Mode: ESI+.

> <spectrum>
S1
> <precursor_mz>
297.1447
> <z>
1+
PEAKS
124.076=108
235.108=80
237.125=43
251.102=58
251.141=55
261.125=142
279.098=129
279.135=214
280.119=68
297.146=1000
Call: Ion formula C14H21N2O5+; adduct and structure open. Confidence 0.99. Retention time: 145 s.
Assigned peaks: 124.076 C7H10NO+ | 235.108 C12H15N2O3+ loss of C2H6O2 | 251.102 C12H15N2O4+ loss of C2H6O | 279.135 C14H19N2O4+ loss of H2O | 297.146 C14H21N2O5+ (precursor)

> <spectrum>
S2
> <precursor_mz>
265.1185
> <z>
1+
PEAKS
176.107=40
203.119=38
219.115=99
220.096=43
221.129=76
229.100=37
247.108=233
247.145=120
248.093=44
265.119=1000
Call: Ion formula C13H17N2O4+; adduct and structure open. Confidence 0.99. Retention time: 146 s.
Assigned peaks: 176.107 C11H14NO+ loss of C2H3NO3 | 220.096 C12H14NO3+ loss of CH3NO | 221.129 C12H17N2O2+ loss of CO2 | 247.108 C13H15N2O3+ loss of H2O | 248.093 C13H14NO4+ loss of NH3 | 265.119 C13H17N2O4+ (precursor)

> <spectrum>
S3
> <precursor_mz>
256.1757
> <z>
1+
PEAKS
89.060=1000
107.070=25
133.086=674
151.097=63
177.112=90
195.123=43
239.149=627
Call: pentaethylene glycol, OCCOCCOCCOCCOCCO; C10H22O6, [M+NH4]+. No standard was run. Likely class: Organooxygen compounds. Confidence 0.91. Retention time: 147 s.
Possible structures for C10H22O6 [M+NH4]+ (probability): pentaethylene glycol, OCCOCCOCCOCCOCCO, p=91% | something else, p=9%
Assigned peaks: 89.060 C4H9O2+ | 133.086 C6H13O3+ | 151.097 C6H15O4+ | 177.112 C8H17O4+ loss of C2H9NO2 | 195.123 C8H19O5+ loss of C2H7NO | 239.149 C10H23O6+ loss of NH3

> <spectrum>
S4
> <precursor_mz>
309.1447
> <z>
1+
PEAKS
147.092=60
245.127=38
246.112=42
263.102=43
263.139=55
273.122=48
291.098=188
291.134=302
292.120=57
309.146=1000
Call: Ion formula C15H21N2O5+; adduct and structure open. Confidence 0.99. Retention time: 153 s.
Assigned peaks: 147.092 C9H11N2+ | 246.112 C14H16NO3+ loss of CH5NO2 | 263.139 C14H19N2O3+ loss of CH2O2 | 291.134 C15H19N2O4+ loss of H2O | 309.146 C15H21N2O5+ (precursor)

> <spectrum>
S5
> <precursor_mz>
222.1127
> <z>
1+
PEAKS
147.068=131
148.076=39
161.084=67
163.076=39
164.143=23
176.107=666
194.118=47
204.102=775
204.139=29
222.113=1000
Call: Ion formula C12H16NO3+; adduct and structure open. Confidence 1.00. Retention time: 154 s.
Assigned peaks: 147.068 C9H9NO+• | 148.076 C9H10NO+ loss of C3H6O2 | 163.076 C10H11O2+ loss of C2H5NO | 176.107 C11H14NO+ loss of CH2O2 | 194.118 C11H16NO2+ loss of CO | 204.102 C12H14NO2+ loss of H2O | 222.113 C12H16NO3+ (precursor)

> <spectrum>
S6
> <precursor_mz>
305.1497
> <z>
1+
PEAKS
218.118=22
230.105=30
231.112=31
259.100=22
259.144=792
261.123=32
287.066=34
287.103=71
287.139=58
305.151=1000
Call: Ion formula C16H21N2O4+; adduct and structure open. Confidence 1.00. Retention time: 157 s.
Assigned peaks: 259.144 C15H19N2O2+ loss of CH2O2 | 261.123 C14H17N2O3+ loss of C2H4O | 287.139 C16H19N2O3+ loss of H2O | 305.151 C16H21N2O4+ (precursor)

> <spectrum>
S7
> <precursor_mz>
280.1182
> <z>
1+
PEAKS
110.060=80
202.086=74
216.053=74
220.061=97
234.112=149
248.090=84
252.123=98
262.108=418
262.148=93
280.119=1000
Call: Ion formula C14H18NO5+; adduct and structure open. Confidence 1.00. Retention time: 159 s.
Assigned peaks: 110.060 C6H8NO+ | 202.086 C12H12NO2+ loss of C2H6O3 | 220.061 C11H10NO4+ loss of C3H8O | 234.112 C13H16NO3+ loss of CH2O2 | 252.123 C13H18NO4+ loss of CO | 262.108 C14H16NO4+ loss of H2O | 280.119 C14H18NO5+ (precursor)

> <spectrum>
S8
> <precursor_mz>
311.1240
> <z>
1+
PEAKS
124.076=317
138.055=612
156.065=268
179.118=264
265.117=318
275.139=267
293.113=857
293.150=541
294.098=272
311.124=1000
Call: Ion formula C14H19N2O6+; adduct and structure open. Confidence 0.97. Retention time: 164 s.
Assigned peaks: 124.076 C7H10NO+ | 138.055 C7H8NO2+ | 156.065 C7H10NO3+ | 179.118 C10H15N2O+ | 265.117 C13H17N2O4+ loss of CH2O2 | 293.113 C14H17N2O5+ loss of H2O | 311.124 C14H19N2O6+ (precursor)

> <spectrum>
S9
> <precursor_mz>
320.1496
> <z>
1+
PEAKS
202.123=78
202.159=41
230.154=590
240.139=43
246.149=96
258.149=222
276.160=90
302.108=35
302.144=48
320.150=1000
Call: Likely formula C17H21NO5 ([M+H]+, ion C17H22NO5+). Confidence 0.88. Retention time: 172 s.
Assigned peaks: 202.123 C13H16NO+ | 202.159 C14H20N+ | 230.154 C15H20NO+ loss of C2H2O4 | 240.139 C16H18NO+ loss of CH4O4 | 246.149 C15H20NO2+ loss of C2H2O3 | 258.149 C16H20NO2+ loss of CH2O3 | 276.160 C16H22NO3+ loss of CO2 | 320.150 C17H22NO5+ (precursor)

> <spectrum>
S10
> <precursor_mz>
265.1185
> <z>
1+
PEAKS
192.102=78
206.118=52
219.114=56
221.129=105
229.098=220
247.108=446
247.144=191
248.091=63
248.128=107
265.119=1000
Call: Ion formula C13H17N2O4+; adduct and structure open. Confidence 0.99. Retention time: 173 s.
Assigned peaks: 192.102 C11H14NO2+ loss of C2H3NO2 | 206.118 C12H16NO2+ loss of CHNO2 | 219.114 C12H15N2O2+ loss of CH2O2 | 221.129 C12H17N2O2+ loss of CO2 | 229.098 C13H13N2O2+ loss of 2 H2O | 247.108 C13H15N2O3+ loss of H2O | 248.091 C13H14NO4+ loss of NH3 | 265.119 C13H17N2O4+ (precursor)

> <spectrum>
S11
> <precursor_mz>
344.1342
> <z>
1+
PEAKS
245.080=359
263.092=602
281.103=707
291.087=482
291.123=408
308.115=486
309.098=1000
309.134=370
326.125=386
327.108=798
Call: Ion formula C15H22NO8+; adduct and structure open. Confidence 1.00. Retention time: 175 s.
Assigned peaks: 245.080 C14H13O4+ loss of CH9NO4 | 263.092 C14H15O5+ loss of CH7NO3 | 281.103 C14H17O6+ loss of CH5NO2 | 291.087 C15H15O6+ loss of 2 H2O + NH3 | 309.098 C15H17O7+ loss of H2O + NH3 | 327.108 C15H19O8+ loss of NH3

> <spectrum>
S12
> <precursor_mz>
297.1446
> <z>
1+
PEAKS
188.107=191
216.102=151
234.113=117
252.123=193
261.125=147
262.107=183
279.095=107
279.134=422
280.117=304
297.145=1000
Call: Ion formula C14H21N2O5+; adduct and structure open. Confidence 0.99. Retention time: 175 s.
Assigned peaks: 188.107 C12H14NO+ | 216.102 C13H14NO2+ loss of CH7NO3 | 234.113 C13H16NO3+ loss of CH5NO2 | 252.123 C13H18NO4+ loss of CH3NO | 262.107 C14H16NO4+ loss of H2O + NH3 | 279.134 C14H19N2O4+ loss of H2O | 280.117 C14H18NO5+ loss of NH3 | 297.145 C14H21N2O5+ (precursor)

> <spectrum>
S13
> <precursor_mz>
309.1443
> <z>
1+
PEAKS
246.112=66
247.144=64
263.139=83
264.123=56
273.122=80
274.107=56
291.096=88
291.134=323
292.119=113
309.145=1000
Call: Ion formula C15H21N2O5+; adduct and structure open. Confidence 0.99. Retention time: 177 s.
Assigned peaks: 246.112 C14H16NO3+ loss of CH5NO2 | 247.144 C14H19N2O2+ loss of CH2O3 | 263.139 C14H19N2O3+ loss of CH2O2 | 264.123 C14H18NO4+ loss of CH3NO | 274.107 C15H16NO4+ loss of H2O + NH3 | 291.134 C15H19N2O4+ loss of H2O | 292.119 C15H18NO5+ loss of NH3 | 309.145 C15H21N2O5+ (precursor)

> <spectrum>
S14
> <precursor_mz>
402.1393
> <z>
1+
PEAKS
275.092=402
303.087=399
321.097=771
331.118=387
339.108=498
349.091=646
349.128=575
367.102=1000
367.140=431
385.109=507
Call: Likely formula C17H20O10 ([M+NH4]+, ion C17H24NO10+). Confidence 0.95. Retention time: 177 s.
Assigned peaks: 275.092 C15H15O5+ | 303.087 C16H15O6+ loss of CH9NO4 | 321.097 C16H17O7+ loss of CH7NO3 | 339.108 C16H19O8+ loss of CH5NO2 | 349.091 C17H17O8+ loss of 2 H2O + NH3 | 367.102 C17H19O9+ loss of H2O + NH3

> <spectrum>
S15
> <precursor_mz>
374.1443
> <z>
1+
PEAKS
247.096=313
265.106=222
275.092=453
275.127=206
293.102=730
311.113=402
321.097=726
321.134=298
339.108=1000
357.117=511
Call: Likely formula C16H20O9 ([M+NH4]+, ion C16H24NO9+). Confidence 0.96. Retention time: 177 s.
Assigned peaks: 247.096 C14H15O4+ | 275.092 C15H15O5+ loss of CH9NO4 | 293.102 C15H17O6+ loss of CH7NO3 | 311.113 C15H19O7+ loss of CH5NO2 | 321.097 C16H17O7+ loss of 2 H2O + NH3 | 339.108 C16H19O8+ loss of H2O + NH3

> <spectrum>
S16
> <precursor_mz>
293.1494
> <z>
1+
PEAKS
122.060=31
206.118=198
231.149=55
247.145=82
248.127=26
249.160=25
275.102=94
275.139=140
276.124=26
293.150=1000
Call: Ion formula C15H21N2O4+; adduct and structure open. Confidence 0.99. Retention time: 178 s.
Assigned peaks: 122.060 C7H8NO+ | 206.118 C12H16NO2+ loss of C3H5NO2 | 231.149 C14H19N2O+ loss of CH2O3 | 247.145 C14H19N2O2+ loss of CH2O2 | 248.127 C14H18NO3+ loss of CH3NO | 249.160 C14H21N2O2+ loss of CO2 | 275.139 C15H19N2O3+ loss of H2O | 276.124 C15H18NO4+ loss of NH3 | 293.150 C15H21N2O4+ (precursor)

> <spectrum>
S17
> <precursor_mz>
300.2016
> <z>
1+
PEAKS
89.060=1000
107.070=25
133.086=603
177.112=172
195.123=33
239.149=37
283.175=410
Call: Hexaethylene glycol, OCCOCCOCCOCCOCCOCCO; C12H26O7, [M+NH4]+. No standard was run. Likely class: Organooxygen compounds. Confidence 0.95. Retention time: 178 s.
Possible structures for C12H26O7 [M+NH4]+ (probability): Hexaethylene glycol, OCCOCCOCCOCCOCCOCCO, p=95% | something else, p=5%
Assigned peaks: 89.060 C4H9O2+ | 133.086 C6H13O3+ | 283.175 C12H27O7+ loss of NH3

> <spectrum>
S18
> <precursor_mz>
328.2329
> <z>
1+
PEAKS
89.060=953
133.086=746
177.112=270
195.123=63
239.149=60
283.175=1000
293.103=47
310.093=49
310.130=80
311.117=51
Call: Likely formula C14H30O7 ([M+NH4]+, ion C14H34NO7+). Confidence 0.98. Retention time: 178 s.
Assigned peaks: 89.060 C4H9O2+ | 133.086 C6H13O3+ | 177.112 C8H17O4+ | 195.123 C8H19O5+ | 239.149 C10H23O6+ loss of C4H11NO | 283.175 C12H27O7+ loss of C2H7N

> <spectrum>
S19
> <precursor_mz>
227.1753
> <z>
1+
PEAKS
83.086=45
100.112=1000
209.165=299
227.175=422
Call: Ion formula C12H23N2O2+; adduct and structure open. Confidence 1.00. Retention time: 179 s.
Assigned peaks: 83.086 C6H11+ | 100.112 C6H14N+ | 209.165 C12H21N2O+ loss of H2O | 227.175 C12H23N2O2+ (precursor)

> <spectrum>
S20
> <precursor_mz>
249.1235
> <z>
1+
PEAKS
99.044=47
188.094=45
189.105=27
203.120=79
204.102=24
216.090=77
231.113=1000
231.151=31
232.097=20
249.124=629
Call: Likely formula C13H16N2O3 ([M+H]+, ion C13H17N2O3+). Confidence 0.73. Retention time: 179 s.
Possible structures for C13H16N2O3 [M+H]+ (probability): CC1=C(N2CC2)C(=O)C(CCO)=C(N2CC2)C1=O, p=7% | Cc1c(CO)c2c(n1C)C(=O)C=C(N(C)C)C2=O, p=7% | something else, p=86%
Assigned peaks: 99.044 C5H7O2+ | 231.113 C13H15N2O2+ loss of H2O | 249.124 C13H17N2O3+ (precursor)

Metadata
Source given for the study: environmental samples
Mass spectrometer: Q Exactive
Study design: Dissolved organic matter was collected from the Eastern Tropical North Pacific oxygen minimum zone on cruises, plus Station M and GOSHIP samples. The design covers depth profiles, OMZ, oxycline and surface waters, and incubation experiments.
Extract: solid phase extraction (PPL), methanol
Method: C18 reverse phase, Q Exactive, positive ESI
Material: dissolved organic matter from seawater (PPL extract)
Study: Lab ETNP 2017 and 2018
